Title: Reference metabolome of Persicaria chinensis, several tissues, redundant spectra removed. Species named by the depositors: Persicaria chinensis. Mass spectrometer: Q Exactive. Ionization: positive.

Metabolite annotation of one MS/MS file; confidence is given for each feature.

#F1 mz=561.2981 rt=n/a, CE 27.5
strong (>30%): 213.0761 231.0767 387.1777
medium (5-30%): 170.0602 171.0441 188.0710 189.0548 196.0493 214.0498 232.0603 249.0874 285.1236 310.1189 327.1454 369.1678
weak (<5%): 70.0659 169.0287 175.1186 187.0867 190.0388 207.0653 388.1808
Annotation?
No confident match or formula.

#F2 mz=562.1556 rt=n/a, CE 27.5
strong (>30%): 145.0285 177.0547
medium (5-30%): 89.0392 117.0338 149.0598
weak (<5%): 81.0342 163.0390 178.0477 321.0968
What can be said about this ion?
The ion is C26H28NO13+. Estimated probability 1.00.
Fragment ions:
- 89.0392 = C7H5+
- 117.0338 = C8H5O+
- 145.0285 = C9H5O2+
- 149.0598 = C9H9O2+
- 177.0547 = C10H9O3+

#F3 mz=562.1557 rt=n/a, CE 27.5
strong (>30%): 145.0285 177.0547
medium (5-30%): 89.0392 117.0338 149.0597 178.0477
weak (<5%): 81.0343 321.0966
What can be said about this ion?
The ion is C26H28NO13+. Likely class: Organooxygen compounds. Estimated probability 1.00.
Fragment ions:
- 89.0392 = C7H5+
- 117.0338 = C8H5O+
- 145.0285 = C9H5O2+
- 149.0597 = C9H9O2+
- 177.0547 = C10H9O3+
